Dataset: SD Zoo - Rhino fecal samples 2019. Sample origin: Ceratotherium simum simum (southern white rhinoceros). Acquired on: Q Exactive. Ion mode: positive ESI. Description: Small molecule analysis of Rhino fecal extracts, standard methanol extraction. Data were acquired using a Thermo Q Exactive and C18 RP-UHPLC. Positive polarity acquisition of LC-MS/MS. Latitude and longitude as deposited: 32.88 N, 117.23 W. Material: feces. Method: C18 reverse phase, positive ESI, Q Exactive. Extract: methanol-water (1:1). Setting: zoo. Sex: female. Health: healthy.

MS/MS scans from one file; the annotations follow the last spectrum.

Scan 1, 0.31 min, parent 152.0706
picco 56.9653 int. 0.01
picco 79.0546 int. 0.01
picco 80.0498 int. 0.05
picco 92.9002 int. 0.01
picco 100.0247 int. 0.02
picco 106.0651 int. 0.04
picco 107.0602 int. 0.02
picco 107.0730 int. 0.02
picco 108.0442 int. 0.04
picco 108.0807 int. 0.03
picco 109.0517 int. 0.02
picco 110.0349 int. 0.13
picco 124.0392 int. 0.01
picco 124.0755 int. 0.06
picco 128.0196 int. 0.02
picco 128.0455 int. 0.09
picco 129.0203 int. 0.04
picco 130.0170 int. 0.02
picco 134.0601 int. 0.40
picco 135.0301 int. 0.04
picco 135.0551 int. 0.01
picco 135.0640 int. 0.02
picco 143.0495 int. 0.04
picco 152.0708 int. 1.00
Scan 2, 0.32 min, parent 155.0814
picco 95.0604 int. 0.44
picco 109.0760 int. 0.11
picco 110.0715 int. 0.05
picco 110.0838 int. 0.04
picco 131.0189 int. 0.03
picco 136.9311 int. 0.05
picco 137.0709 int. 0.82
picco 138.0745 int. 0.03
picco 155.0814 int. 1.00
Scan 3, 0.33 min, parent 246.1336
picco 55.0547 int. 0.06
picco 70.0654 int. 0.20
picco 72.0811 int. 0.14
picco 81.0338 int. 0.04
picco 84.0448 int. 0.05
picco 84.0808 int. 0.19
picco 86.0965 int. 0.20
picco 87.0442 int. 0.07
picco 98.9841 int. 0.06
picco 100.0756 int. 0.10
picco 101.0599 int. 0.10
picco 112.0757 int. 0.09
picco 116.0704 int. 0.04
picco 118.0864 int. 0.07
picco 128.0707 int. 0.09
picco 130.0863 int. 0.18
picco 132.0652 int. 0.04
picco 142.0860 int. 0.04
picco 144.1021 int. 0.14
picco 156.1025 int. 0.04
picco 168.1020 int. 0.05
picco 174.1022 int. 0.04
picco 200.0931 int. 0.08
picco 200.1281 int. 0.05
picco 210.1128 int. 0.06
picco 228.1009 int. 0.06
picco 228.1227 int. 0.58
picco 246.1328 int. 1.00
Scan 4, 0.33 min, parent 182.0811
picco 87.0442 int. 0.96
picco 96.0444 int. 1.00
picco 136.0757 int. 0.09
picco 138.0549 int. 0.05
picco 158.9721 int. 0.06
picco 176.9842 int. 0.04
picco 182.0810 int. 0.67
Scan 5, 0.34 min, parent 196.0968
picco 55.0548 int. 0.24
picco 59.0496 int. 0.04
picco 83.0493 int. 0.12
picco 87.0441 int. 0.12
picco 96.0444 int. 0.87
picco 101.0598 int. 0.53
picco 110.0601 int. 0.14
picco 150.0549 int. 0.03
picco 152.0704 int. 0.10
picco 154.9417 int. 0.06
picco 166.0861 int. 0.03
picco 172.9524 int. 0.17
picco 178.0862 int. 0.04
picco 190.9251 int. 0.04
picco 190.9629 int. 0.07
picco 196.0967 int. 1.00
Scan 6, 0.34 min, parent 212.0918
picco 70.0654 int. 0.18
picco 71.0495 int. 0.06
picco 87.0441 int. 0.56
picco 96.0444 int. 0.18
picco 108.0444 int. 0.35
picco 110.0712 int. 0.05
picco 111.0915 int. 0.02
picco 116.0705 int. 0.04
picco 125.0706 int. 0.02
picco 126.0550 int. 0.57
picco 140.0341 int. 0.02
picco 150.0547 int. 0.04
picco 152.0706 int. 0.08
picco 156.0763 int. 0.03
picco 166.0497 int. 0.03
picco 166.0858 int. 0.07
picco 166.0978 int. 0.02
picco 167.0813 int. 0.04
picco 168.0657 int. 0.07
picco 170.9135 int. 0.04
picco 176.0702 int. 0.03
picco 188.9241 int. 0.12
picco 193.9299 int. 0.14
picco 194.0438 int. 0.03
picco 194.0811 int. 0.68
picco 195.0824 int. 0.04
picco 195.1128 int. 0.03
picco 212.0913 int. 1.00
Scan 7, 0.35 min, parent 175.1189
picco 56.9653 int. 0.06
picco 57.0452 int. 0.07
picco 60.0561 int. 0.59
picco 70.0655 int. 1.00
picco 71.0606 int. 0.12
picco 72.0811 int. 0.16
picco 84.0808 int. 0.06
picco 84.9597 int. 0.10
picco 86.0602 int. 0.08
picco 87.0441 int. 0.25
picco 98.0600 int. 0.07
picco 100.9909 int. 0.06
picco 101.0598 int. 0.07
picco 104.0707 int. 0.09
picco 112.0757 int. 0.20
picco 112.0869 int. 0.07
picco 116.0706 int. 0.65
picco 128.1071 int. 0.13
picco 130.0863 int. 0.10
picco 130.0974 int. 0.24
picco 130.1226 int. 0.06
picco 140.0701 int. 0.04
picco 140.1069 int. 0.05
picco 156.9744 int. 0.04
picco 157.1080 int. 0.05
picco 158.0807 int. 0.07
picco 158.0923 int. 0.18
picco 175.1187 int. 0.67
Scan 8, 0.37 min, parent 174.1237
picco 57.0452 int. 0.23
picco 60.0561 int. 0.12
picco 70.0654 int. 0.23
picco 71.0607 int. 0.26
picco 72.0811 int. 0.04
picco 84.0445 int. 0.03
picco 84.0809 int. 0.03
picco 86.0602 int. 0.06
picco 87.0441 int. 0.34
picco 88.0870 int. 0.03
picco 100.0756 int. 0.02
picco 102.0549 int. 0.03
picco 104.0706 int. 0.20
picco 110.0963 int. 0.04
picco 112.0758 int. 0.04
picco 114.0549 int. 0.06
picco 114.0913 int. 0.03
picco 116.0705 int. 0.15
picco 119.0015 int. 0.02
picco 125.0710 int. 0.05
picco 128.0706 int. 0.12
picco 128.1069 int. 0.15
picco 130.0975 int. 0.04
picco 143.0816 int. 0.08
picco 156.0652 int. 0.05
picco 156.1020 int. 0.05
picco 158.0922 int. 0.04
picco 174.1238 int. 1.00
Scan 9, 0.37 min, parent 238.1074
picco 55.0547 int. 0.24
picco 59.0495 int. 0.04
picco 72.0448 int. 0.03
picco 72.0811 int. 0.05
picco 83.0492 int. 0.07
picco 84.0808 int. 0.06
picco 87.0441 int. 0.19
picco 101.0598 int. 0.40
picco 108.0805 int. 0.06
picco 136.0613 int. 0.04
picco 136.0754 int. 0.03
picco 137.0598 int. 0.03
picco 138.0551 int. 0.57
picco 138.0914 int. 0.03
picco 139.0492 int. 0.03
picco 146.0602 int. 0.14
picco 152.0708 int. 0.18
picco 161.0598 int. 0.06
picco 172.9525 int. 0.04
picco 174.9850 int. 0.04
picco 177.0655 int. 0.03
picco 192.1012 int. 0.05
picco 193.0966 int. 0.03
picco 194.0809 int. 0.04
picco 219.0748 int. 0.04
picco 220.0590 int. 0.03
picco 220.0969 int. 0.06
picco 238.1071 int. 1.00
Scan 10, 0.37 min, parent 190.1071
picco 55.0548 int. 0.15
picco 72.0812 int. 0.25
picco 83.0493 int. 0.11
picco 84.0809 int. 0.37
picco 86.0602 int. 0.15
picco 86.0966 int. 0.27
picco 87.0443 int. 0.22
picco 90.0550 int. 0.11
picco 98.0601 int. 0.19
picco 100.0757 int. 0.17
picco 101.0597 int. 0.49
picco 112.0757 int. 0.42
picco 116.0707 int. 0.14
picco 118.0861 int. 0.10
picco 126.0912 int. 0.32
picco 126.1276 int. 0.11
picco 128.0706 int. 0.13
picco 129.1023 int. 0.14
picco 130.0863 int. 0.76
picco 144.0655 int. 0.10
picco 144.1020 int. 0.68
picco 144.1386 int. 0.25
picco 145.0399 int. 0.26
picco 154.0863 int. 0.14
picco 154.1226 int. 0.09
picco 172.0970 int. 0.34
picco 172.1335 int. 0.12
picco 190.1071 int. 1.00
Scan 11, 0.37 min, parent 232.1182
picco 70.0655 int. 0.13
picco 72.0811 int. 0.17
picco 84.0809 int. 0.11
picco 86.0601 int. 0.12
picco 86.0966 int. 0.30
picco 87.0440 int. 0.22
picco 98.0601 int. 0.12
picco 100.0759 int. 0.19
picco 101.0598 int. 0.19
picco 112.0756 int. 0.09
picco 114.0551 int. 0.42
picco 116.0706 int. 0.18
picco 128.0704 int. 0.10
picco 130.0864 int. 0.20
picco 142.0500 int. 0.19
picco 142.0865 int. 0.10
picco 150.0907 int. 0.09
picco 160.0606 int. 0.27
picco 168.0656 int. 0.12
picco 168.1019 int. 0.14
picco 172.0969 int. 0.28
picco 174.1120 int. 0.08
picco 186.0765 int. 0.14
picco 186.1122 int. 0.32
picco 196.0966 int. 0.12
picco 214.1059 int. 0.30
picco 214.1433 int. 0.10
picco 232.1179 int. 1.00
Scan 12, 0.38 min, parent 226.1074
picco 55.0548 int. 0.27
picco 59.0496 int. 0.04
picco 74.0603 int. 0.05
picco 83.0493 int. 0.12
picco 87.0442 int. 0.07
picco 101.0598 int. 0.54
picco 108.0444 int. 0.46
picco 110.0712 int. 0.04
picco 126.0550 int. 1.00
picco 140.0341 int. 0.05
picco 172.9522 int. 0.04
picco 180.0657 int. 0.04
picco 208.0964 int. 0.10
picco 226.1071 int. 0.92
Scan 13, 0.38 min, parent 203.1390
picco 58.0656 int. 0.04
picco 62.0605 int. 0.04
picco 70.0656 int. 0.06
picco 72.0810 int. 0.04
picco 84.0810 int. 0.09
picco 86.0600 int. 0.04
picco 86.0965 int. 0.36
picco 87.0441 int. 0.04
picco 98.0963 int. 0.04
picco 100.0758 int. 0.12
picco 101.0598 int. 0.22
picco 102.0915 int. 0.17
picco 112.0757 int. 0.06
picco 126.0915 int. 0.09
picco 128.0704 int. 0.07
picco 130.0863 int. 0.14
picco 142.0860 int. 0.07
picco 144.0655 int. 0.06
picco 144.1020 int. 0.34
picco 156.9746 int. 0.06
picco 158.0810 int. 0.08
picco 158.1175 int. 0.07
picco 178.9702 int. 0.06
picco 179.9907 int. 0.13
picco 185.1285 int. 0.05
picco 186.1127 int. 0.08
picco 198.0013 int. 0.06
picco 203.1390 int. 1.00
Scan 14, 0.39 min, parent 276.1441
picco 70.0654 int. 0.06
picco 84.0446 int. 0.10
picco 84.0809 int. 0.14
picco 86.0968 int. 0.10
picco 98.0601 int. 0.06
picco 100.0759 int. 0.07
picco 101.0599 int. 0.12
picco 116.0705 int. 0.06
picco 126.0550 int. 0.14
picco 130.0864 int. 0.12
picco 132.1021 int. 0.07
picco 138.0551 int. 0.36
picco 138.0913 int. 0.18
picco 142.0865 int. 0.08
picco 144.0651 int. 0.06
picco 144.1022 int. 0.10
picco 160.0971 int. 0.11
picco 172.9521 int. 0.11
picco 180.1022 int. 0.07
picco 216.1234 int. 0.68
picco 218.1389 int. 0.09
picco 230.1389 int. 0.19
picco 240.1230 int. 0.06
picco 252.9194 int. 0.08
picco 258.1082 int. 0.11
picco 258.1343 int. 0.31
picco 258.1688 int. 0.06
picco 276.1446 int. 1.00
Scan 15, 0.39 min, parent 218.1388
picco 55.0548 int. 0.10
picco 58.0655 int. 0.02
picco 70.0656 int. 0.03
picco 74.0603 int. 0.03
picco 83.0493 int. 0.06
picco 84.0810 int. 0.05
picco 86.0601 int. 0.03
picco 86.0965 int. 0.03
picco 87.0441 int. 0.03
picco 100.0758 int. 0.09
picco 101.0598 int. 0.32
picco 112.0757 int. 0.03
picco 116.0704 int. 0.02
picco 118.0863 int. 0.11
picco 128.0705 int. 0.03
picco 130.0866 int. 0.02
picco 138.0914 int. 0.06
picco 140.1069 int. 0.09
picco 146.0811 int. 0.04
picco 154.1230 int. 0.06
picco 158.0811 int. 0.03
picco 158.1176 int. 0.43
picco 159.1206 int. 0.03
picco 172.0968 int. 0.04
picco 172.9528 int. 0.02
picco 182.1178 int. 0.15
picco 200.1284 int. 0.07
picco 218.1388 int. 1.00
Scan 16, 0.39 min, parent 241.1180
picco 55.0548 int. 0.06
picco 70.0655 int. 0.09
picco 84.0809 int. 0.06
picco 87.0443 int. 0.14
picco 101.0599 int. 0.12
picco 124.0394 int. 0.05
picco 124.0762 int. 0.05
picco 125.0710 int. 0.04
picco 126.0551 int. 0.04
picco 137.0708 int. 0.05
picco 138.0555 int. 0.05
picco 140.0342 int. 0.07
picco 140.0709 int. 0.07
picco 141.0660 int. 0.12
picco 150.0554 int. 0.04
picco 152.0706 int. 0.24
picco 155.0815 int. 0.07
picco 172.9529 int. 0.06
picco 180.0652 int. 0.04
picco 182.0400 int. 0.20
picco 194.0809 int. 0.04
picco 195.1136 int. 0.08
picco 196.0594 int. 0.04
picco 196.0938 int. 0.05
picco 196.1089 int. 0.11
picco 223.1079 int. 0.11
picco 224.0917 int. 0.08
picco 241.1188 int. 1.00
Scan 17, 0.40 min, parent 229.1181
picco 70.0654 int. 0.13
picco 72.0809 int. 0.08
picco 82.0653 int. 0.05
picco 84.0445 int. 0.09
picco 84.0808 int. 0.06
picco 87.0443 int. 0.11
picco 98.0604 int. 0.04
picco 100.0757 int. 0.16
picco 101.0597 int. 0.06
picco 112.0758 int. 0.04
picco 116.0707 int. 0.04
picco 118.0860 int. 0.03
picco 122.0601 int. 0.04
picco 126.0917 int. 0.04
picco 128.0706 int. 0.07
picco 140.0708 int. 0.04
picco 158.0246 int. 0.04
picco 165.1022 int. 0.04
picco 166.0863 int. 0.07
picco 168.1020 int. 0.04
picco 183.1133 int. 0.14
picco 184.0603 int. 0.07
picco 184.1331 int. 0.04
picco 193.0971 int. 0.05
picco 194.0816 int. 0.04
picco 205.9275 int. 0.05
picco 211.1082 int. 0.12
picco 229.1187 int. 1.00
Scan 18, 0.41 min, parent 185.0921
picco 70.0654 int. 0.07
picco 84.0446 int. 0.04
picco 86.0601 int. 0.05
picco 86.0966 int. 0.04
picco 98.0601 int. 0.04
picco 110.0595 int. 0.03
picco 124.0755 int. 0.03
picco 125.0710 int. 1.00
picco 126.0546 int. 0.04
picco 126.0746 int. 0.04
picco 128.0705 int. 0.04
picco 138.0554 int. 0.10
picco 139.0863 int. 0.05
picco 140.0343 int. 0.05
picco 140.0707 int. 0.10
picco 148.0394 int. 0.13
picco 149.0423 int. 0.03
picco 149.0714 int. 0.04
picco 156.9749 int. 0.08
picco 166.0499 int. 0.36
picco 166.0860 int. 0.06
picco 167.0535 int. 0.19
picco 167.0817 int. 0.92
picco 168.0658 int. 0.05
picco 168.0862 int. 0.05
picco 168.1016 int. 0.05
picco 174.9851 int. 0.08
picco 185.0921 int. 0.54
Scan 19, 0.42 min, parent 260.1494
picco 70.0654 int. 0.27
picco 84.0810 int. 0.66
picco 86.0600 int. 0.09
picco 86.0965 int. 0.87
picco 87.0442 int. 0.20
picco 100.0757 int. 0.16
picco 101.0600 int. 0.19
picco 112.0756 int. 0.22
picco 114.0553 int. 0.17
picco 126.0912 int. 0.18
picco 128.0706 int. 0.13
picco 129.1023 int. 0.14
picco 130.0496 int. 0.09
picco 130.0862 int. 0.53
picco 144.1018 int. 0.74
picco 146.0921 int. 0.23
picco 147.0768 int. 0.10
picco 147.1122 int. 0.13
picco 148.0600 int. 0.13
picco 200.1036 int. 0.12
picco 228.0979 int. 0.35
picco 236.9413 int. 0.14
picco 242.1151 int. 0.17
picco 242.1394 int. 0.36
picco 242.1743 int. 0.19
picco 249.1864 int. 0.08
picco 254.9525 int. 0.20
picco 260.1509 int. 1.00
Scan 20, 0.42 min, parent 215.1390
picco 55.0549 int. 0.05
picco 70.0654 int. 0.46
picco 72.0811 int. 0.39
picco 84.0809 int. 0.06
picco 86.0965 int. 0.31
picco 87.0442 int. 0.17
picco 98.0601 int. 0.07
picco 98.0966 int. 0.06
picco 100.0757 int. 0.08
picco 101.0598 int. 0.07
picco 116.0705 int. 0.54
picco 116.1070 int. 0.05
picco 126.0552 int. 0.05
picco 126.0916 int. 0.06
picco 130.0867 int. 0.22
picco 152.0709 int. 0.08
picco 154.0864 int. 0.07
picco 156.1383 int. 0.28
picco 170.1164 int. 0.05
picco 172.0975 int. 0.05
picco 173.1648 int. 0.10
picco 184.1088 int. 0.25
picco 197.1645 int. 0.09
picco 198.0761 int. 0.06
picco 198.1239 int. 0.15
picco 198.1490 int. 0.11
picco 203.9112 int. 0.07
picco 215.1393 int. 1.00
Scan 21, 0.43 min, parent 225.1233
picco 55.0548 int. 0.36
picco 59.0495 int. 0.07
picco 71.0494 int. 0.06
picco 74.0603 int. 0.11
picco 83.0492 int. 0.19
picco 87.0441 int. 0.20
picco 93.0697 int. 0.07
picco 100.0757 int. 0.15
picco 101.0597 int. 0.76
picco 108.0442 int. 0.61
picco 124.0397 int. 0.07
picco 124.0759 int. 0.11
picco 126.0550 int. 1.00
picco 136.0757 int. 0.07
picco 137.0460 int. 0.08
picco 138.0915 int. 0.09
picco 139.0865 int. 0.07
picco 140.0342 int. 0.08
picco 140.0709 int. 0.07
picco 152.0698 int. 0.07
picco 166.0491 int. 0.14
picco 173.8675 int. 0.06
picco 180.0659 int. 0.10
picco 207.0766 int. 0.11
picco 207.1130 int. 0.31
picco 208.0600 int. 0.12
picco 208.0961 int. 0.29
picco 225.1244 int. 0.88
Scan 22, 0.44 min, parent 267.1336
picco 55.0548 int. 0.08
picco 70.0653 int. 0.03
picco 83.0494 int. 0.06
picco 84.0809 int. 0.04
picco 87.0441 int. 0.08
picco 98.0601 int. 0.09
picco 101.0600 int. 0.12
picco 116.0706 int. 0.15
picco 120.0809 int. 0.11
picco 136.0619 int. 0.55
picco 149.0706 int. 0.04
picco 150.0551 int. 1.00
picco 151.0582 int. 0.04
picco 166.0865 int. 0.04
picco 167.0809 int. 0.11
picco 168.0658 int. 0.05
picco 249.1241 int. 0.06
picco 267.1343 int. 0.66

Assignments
1 (152.0706): Ion formula C8H10NO2+; adduct and structure open.
Peaks: 80.0498: C5H6N+ (loss of C3H4O2); 106.0651: C7H8N+ (loss of CH2O2); 108.0442: C6H6NO+ (loss of C2H4O); 108.0807: C7H10N+ (loss of CO2); 124.0755: C7H10NO+ (loss of CO); 134.0601: C8H8NO+ (loss of H2O); 152.0708: C8H10NO2+ precursor
Possible structures for C8H11NO3 [M+H-H2O]+ (probability): pyridoxine, Cc1ncc(CO)c(CO)c1O, p=0.30; not listed, p=0.70
2 (155.0814): C7H11N2O2+; most likely C7H10N2O2 as [M+H]+. No structure assigned.
Peaks: 95.0604: C5H7N2+ (loss of C2H4O2); 109.0760: C6H9N2+ (loss of CH2O2); 137.0709: C7H9N2O+ (loss of H2O); 155.0814: C7H11N2O2+ precursor
Possible structures for C7H10N2O2 [M+H]+ (probability): 3-(1-methylimidazol-4-yl)propanoic acid, Cn1cnc(CCC(=O)O)c1, p=0.10; not listed, p=0.90
3 (246.1336): Ion formula C11H20NO5+; adduct and structure open. Likely class: Carboxylic acids and derivatives.
Peaks: 55.0547: C4H7+; 70.0654: C4H8N+; 72.0811: C4H10N+; 81.0338: C5H5O+; 84.0448: C4H6NO+; 84.0808: C5H10N+; 86.0965: C5H12N+; 87.0442: C4H7O2+; 100.0756: C5H10NO+; 101.0599: C5H9O2+; 112.0757: C6H10NO+; 116.0704: C5H10NO2+; 118.0864: C5H12NO2+; 128.0707: C6H10NO2+; 130.0863: C6H12NO2+; 132.0652: C5H10NO3+; 142.0860: C7H12NO2+; 144.1021: C7H14NO2+; 156.1025: C8H14NO2+ (loss of C3H6O3); 168.1020: C9H14NO2+ (loss of C2H6O3); 200.1281: C10H18NO3+ (loss of CH2O2); 210.1128: C11H16NO3+ (loss of 2 H2O); 228.1227: C11H18NO4+ (loss of H2O); 246.1328: C11H20NO5+ precursor
4 (182.0811): Ion formula C9H12NO3+; adduct and structure open.
Peaks: 87.0442: C4H7O2+ (loss of C5H5NO); 96.0444: C5H6NO+ (loss of C4H6O2); 136.0757: C8H10NO+ (loss of CH2O2); 138.0549: C7H8NO2+ (loss of C2H4O); 182.0810: C9H12NO3+ precursor
5 (196.0968): Ion formula C10H14NO3+; adduct and structure open.
Peaks: 55.0548: C4H7+; 59.0496: C3H7O+; 83.0493: C5H7O+; 87.0441: C4H7O2+; 96.0444: C5H6NO+; 101.0598: C5H9O2+ (loss of C5H5NO); 110.0601: C6H8NO+ (loss of C4H6O2); 152.0704: C8H10NO2+ (loss of C2H4O); 178.0862: C10H12NO2+ (loss of H2O); 196.0967: C10H14NO3+ precursor
6 (212.0918): Ion formula C10H14NO4+; adduct and structure open.
Peaks: 70.0654: C4H8N+; 71.0495: C4H7O+; 87.0441: C4H7O2+; 96.0444: C5H6NO+; 108.0444: C6H6NO+; 116.0705: C5H10NO2+ (loss of C5H4O2); 126.0550: C6H8NO2+ (loss of C4H6O2); 150.0547: C8H8NO2+ (loss of C2H6O2); 152.0706: C8H10NO2+ (loss of C2H4O2); 166.0497: C8H8NO3+ (loss of C2H6O); 166.0858: C9H12NO2+ (loss of CH2O2); 168.0657: C8H10NO3+ (loss of C2H4O); 176.0702: C10H10NO2+ (loss of 2 H2O); 194.0811: C10H12NO3+ (loss of H2O); 212.0913: C10H14NO4+ precursor
Possible structures for C10H13NO4 [M+H]+ (probability): 4-[2-formyl-5-(hydroxymethyl)pyrrol-1-yl]butanoic acid, O=Cc1ccc(CO)n1CCCC(=O)O, p=0.15; 4-[5-hydroxy-2-(hydroxymethyl)pyridin-1-ium-1-yl]butanoate, O=C([O-])CCC[n+]1cc(O)ccc1CO, p=0.08; 4-(3-hydroxy-2-methyl-4-oxo-1-pyridinyl)butanoic acid, Cc1c(O)c(=O)ccn1CCCC(=O)O, p=0.03; not listed, p=0.74
7 (175.1189): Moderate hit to Arginine, C(CNC(=N)N)CC(N)C(=O)O; C6H14N4O2 as [M+H]+. The formula is firmer than the structure. Belongs to Carboxylic acids and derivatives.
Peaks: 70.0655: C4H8N+; 72.0811: C4H10N+; 98.0600: C5H8NO+ (loss of CH7N3O); 112.0869: C5H10N3+ (loss of CH5NO2); 116.0706: C5H10NO2+ (loss of CH5N3); 130.0974: C5H12N3O+ (loss of CH3NO); 157.1080: C6H13N4O+ (loss of H2O); 158.0923: C6H12N3O2+ (loss of NH3); 175.1187: C6H15N4O2+ precursor
8 (174.1237): C7H16N3O2+; most likely C7H15N3O2 as [M+H]+. No structure assigned. Likely class: Carboxylic acids and derivatives.
Peaks: 57.0452: C2H5N2+; 70.0654: C4H8N+; 71.0607: C3H7N2+; 72.0811: C4H10N+; 84.0445: C4H6NO+ (loss of C3H10N2O); 84.0809: C5H10N+ (loss of C2H6N2O2); 86.0602: C4H8NO+ (loss of C3H8N2O); 87.0441: C4H7O2+ (loss of C3H9N3); 88.0870: C3H10N3+ (loss of C4H6O2); 100.0756: C5H10NO+ (loss of C2H6N2O); 102.0549: C4H8NO2+ (loss of C3H8N2); 104.0706: C4H10NO2+ (loss of C3H6N2); 112.0758: C6H10NO+ (loss of CH6N2O); 114.0549: C5H8NO2+ (loss of C2H8N2); 114.0913: C6H12NO+ (loss of CH4N2O); 116.0705: C5H10NO2+ (loss of C2H6N2); 125.0710: C6H9N2O+ (loss of CH7NO); 128.0706: C6H10NO2+ (loss of CH6N2); 130.0975: C5H12N3O+ (loss of C2H4O); 143.0816: C6H11N2O2+ (loss of CH5N); 158.0922: C6H12N3O2+ (loss of CH4); 174.1238: C7H16N3O2+ precursor
Possible structures for C7H15N3O2 [M+H]+ (probability): CN=C(NC)NCCCC(=O)O (in silico), p=0.21; not listed, p=0.79
9 (238.1074): Ion formula C12H16NO4+; adduct and structure open.
Peaks: 55.0547: C4H7+; 59.0495: C3H7O+; 72.0448: C3H6NO+; 72.0811: C4H10N+; 83.0492: C5H7O+; 84.0808: C5H10N+; 87.0441: C4H7O2+; 101.0598: C5H9O2+; 108.0805: C7H10N+; 136.0613: C4H10NO4+; 136.0754: C8H10NO+; 137.0598: C8H9O2+; 138.0551: C7H8NO2+; 138.0914: C8H12NO+; 146.0602: C9H8NO+ (loss of C3H8O3); 152.0708: C8H10NO2+ (loss of C4H6O2); 161.0598: C10H9O2+ (loss of C2H7NO2); 192.1012: C11H14NO2+ (loss of CH2O2); 194.0809: C10H12NO3+ (loss of C2H4O); 220.0969: C12H14NO3+ (loss of H2O); 238.1071: C12H16NO4+ precursor
10 (190.1071): Ion formula C8H16NO4+; adduct and structure open. Likely class: Carboxylic acids and derivatives.
Peaks: 55.0548: C4H7+; 72.0812: C4H10N+; 83.0493: C5H7O+; 84.0809: C5H10N+; 86.0602: C4H8NO+; 86.0966: C5H12N+; 87.0443: C4H7O2+; 90.0550: C3H8NO2+; 98.0601: C5H8NO+ (loss of C3H8O3); 100.0757: C5H10NO+ (loss of C3H6O3); 101.0597: C5H9O2+ (loss of C3H7NO2); 112.0757: C6H10NO+ (loss of C2H6O3); 116.0707: C5H10NO2+ (loss of C3H6O2); 118.0861: C5H12NO2+ (loss of C3H4O2); 126.0912: C7H12NO+ (loss of CH2O2 + H2O); 128.0706: C6H10NO2+ (loss of C2H6O2); 130.0863: C6H12NO2+ (loss of C2H4O2); 144.0655: C6H10NO3+ (loss of C2H6O); 144.1020: C7H14NO2+ (loss of CH2O2); 154.0863: C8H12NO2+ (loss of 2 H2O); 172.0970: C8H14NO3+ (loss of H2O); 190.1071: C8H16NO4+ precursor
11 (232.1182): Ion formula C10H18NO5+; adduct and structure open. Likely class: Carboxylic acids and derivatives.
Peaks: 70.0655: C4H8N+; 72.0811: C4H10N+; 84.0809: C5H10N+; 86.0601: C4H8NO+; 86.0966: C5H12N+; 87.0440: C4H7O2+; 98.0601: C5H8NO+; 100.0759: C5H10NO+; 101.0598: C5H9O2+; 112.0756: C6H10NO+; 114.0551: C5H8NO2+; 116.0706: C5H10NO2+; 128.0704: C6H10NO2+; 130.0864: C6H12NO2+; 142.0500: C6H8NO3+ (loss of C4H10O2); 142.0865: C7H12NO2+ (loss of C3H6O3); 150.0907: C9H12NO+ (loss of CH6O4); 160.0606: C6H10NO4+ (loss of C4H8O); 168.0656: C8H10NO3+ (loss of C2H8O2); 168.1019: C9H14NO2+ (loss of CH2O2 + H2O); 172.0969: C8H14NO3+ (loss of C2H4O2); 174.1120: C8H16NO3+ (loss of C2H2O2); 186.0765: C8H12NO4+ (loss of C2H6O); 186.1122: C9H16NO3+ (loss of CH2O2); 196.0966: C10H14NO3+ (loss of 2 H2O); 232.1179: C10H18NO5+ precursor
12 (226.1074): C11H16NO4+; most likely C11H15NO4 as [M+H]+. No structure assigned.
Peaks: 55.0548: C4H7+; 59.0496: C3H7O+; 74.0603: C3H8NO+; 83.0493: C5H7O+; 87.0442: C4H7O2+; 101.0598: C5H9O2+; 108.0444: C6H6NO+; 126.0550: C6H8NO2+; 140.0341: C6H6NO3+ (loss of C5H10O); 208.0964: C11H14NO3+ (loss of H2O); 226.1071: C11H16NO4+ precursor
13 (203.1390): Ion formula C9H19N2O3+; adduct and structure open.
Peaks: 58.0656: C3H8N+; 62.0605: C2H8NO+; 70.0656: C4H8N+; 72.0810: C4H10N+; 84.0810: C5H10N+; 86.0600: C4H8NO+; 86.0965: C5H12N+; 87.0441: C4H7O2+; 98.0963: C6H12N+; 100.0758: C5H10NO+; 101.0598: C5H9O2+; 102.0915: C5H12NO+; 112.0757: C6H10NO+ (loss of C3H9NO2); 126.0915: C7H12NO+ (loss of C2H7NO2); 128.0704: C6H10NO2+ (loss of C3H9NO); 130.0863: C6H12NO2+ (loss of C3H7NO); 142.0860: C7H12NO2+ (loss of C2H7NO); 144.0655: C6H10NO3+ (loss of C3H9N); 144.1020: C7H14NO2+ (loss of C2H5NO); 158.0810: C7H12NO3+ (loss of C2H7N); 158.1175: C8H16NO2+ (loss of CH3NO); 185.1285: C9H17N2O2+ (loss of H2O); 186.1127: C9H16NO3+ (loss of NH3); 203.1390: C9H19N2O3+ precursor
14 (276.1441): Ion formula C12H22NO6+; adduct and structure open.
Peaks: 70.0654: C4H8N+; 84.0446: C4H6NO+; 84.0809: C5H10N+; 86.0968: C5H12N+; 98.0601: C5H8NO+; 100.0759: C5H10NO+; 101.0599: C5H9O2+; 116.0705: C5H10NO2+; 126.0550: C6H8NO2+; 130.0864: C6H12NO2+; 132.1021: C6H14NO2+; 138.0551: C7H8NO2+; 138.0913: C8H12NO+; 142.0865: C7H12NO2+; 144.0651: C6H10NO3+; 144.1022: C7H14NO2+; 160.0971: C7H14NO3+; 180.1022: C10H14NO2+ (loss of C2H8O4); 216.1234: C10H18NO4+ (loss of C2H4O2); 218.1389: C10H20NO4+ (loss of C2H2O2); 230.1389: C11H20NO4+ (loss of CH2O2); 240.1230: C12H18NO4+ (loss of 2 H2O); 258.1343: C12H20NO5+ (loss of H2O); 276.1446: C12H22NO6+ precursor
15 (218.1388): Ion formula C10H20NO4+; adduct and structure open.
Peaks: 55.0548: C4H7+; 58.0655: C3H8N+; 70.0656: C4H8N+; 74.0603: C3H8NO+; 83.0493: C5H7O+; 84.0810: C5H10N+; 86.0601: C4H8NO+; 86.0965: C5H12N+; 87.0441: C4H7O2+; 100.0758: C5H10NO+; 101.0598: C5H9O2+; 112.0757: C6H10NO+; 116.0704: C5H10NO2+; 118.0863: C5H12NO2+; 128.0705: C6H10NO2+ (loss of C4H10O2); 130.0866: C6H12NO2+ (loss of C4H8O2); 138.0914: C8H12NO+ (loss of C2H8O3); 140.1069: C8H14NO+ (loss of C2H6O3); 146.0811: C6H12NO3+ (loss of C4H8O); 154.1230: C9H16NO+ (loss of CH2O2 + H2O); 158.0811: C7H12NO3+ (loss of C3H8O); 158.1176: C8H16NO2+ (loss of C2H4O2); 172.0968: C8H14NO3+ (loss of C2H6O); 182.1178: C10H16NO2+ (loss of 2 H2O); 200.1284: C10H18NO3+ (loss of H2O); 218.1388: C10H20NO4+ precursor
16 (241.1180): Ion formula C11H17N2O4+; adduct and structure open.
Peaks: 55.0548: C4H7+; 70.0655: C4H8N+; 84.0809: C5H10N+; 87.0443: C4H7O2+; 101.0599: C5H9O2+; 124.0394: C6H6NO2+; 124.0762: C7H10NO+; 125.0710: C6H9N2O+; 126.0551: C6H8NO2+; 137.0708: C7H9N2O+; 138.0555: C7H8NO2+; 140.0342: C6H6NO3+; 140.0709: C7H10NO2+; 141.0660: C6H9N2O2+; 150.0554: C8H8NO2+ (loss of C3H9NO2); 152.0706: C8H10NO2+ (loss of C3H7NO2); 155.0815: C7H11N2O2+ (loss of C4H6O2); 180.0652: C9H10NO3+ (loss of C2H7NO); 194.0809: C10H12NO3+ (loss of CH5NO); 195.1136: C10H15N2O2+ (loss of CH2O2); 223.1079: C11H15N2O3+ (loss of H2O); 224.0917: C11H14NO4+ (loss of NH3); 241.1188: C11H17N2O4+ precursor
17 (229.1181): Ion formula C10H17N2O4+; adduct and structure open. Likely class: Carboxylic acids and derivatives.
Peaks: 70.0654: C4H8N+; 72.0809: C4H10N+; 82.0653: C5H8N+; 84.0445: C4H6NO+; 84.0808: C5H10N+; 87.0443: C4H7O2+; 98.0604: C5H8NO+; 100.0757: C5H10NO+; 101.0597: C5H9O2+; 112.0758: C6H10NO+; 116.0707: C5H10NO2+; 118.0860: C5H12NO2+; 122.0601: C7H8NO+; 126.0917: C7H12NO+; 128.0706: C6H10NO2+; 140.0708: C7H10NO2+ (loss of C3H7NO2); 165.1022: C9H13N2O+ (loss of CH2O2 + H2O); 166.0863: C9H12NO2+ (loss of CH5NO2); 168.1020: C9H14NO2+ (loss of CH3NO2); 183.1133: C9H15N2O2+ (loss of CH2O2); 184.0603: C8H10NO4+ (loss of C2H7N); 193.0971: C10H13N2O2+ (loss of 2 H2O); 194.0816: C10H12NO3+ (loss of H2O + NH3); 211.1082: C10H15N2O3+ (loss of H2O); 229.1187: C10H17N2O4+ precursor
18 (185.0921): Ion formula C8H13N2O3+; adduct and structure open.
Peaks: 70.0654: C4H8N+; 84.0446: C4H6NO+; 86.0601: C4H8NO+ (loss of C4H5NO2); 125.0710: C6H9N2O+ (loss of C2H4O2); 126.0546: C6H8NO2+ (loss of C2H5NO); 128.0705: C6H10NO2+ (loss of C2H3NO); 138.0554: C7H8NO2+ (loss of CH5NO); 139.0863: C7H11N2O+ (loss of CH2O2); 140.0343: C6H6NO3+ (loss of C2H7N); 140.0707: C7H10NO2+ (loss of CH3NO); 167.0817: C8H11N2O2+ (loss of H2O); 168.0658: C8H10NO3+ (loss of NH3); 185.0921: C8H13N2O3+ precursor
19 (260.1494): C12H22NO5+; most likely C12H21NO5 as [M+H]+. No structure assigned. Likely class: Carboxylic acids and derivatives.
Peaks: 70.0654: C4H8N+; 84.0810: C5H10N+; 86.0600: C4H8NO+; 86.0965: C5H12N+; 87.0442: C4H7O2+; 100.0757: C5H10NO+; 101.0600: C5H9O2+; 112.0756: C6H10NO+; 114.0553: C5H8NO2+; 126.0912: C7H12NO+; 128.0706: C6H10NO2+; 130.0496: C5H8NO3+; 130.0862: C6H12NO2+; 144.1018: C7H14NO2+; 148.0600: C5H10NO4+; 242.1151: C12H18O5+•; 242.1394: C12H20NO4+ (loss of H2O); 260.1509: C12H22NO5+ precursor
20 (215.1390): C10H19N2O3+; most likely C10H18N2O3 as [M+H]+. No structure assigned. Likely class: Carboxylic acids and derivatives.
Peaks: 55.0549: C4H7+; 70.0654: C4H8N+; 72.0811: C4H10N+; 84.0809: C5H10N+; 86.0965: C5H12N+; 87.0442: C4H7O2+; 98.0601: C5H8NO+; 98.0966: C6H12N+; 100.0757: C5H10NO+; 101.0598: C5H9O2+; 116.0705: C5H10NO2+ (loss of C5H9NO); 116.1070: C6H14NO+ (loss of C4H5NO2); 126.0552: C6H8NO2+ (loss of C4H11NO); 126.0916: C7H12NO+ (loss of C3H7NO2); 130.0867: C6H12NO2+ (loss of C4H7NO); 152.0709: C8H10NO2+ (loss of C2H9NO); 154.0864: C8H12NO2+ (loss of C2H7NO); 156.1383: C9H18NO+ (loss of CHNO2); 172.0975: C8H14NO3+ (loss of C2H5N); 215.1393: C10H19N2O3+ precursor
21 (225.1233): Ion formula C11H17N2O3+; adduct and structure open.
Peaks: 55.0548: C4H7+; 59.0495: C3H7O+; 71.0494: C4H7O+; 74.0603: C3H8NO+; 83.0492: C5H7O+; 87.0441: C4H7O2+; 93.0697: C7H9+; 100.0757: C5H10NO+; 101.0597: C5H9O2+; 108.0442: C6H6NO+; 124.0397: C6H6NO2+; 124.0759: C7H10NO+; 126.0550: C6H8NO2+ (loss of C5H9NO); 136.0757: C8H10NO+ (loss of C3H7NO2); 138.0915: C8H12NO+ (loss of C3H5NO2); 139.0865: C7H11N2O+ (loss of C4H6O2); 140.0342: C6H6NO3+ (loss of C5H11N); 140.0709: C7H10NO2+ (loss of C4H7NO); 152.0698: C8H10NO2+ (loss of C3H7NO); 166.0491: C8H8NO3+ (loss of C3H9N); 180.0659: C9H10NO3+ (loss of C2H7N); 207.1130: C11H15N2O2+ (loss of H2O); 208.0961: C11H14NO3+ (loss of NH3); 225.1244: C11H17N2O3+ precursor
22 (267.1336): Ion formula C13H19N2O4+; adduct and structure open. This ion alone may not settle the call.
Peaks: 55.0548: C4H7+; 83.0494: C5H7O+; 84.0809: C5H10N+; 87.0441: C4H7O2+; 98.0601: C5H8NO+; 101.0600: C5H9O2+; 116.0706: C5H10NO2+; 120.0809: C8H10N+; 149.0706: C8H9N2O+; 150.0551: C8H8NO2+; 167.0809: C8H11N2O2+; 168.0658: C8H10NO3+ (loss of C5H9NO); 249.1241: C13H17N2O3+ (loss of H2O); 267.1343: C13H19N2O4+ precursor
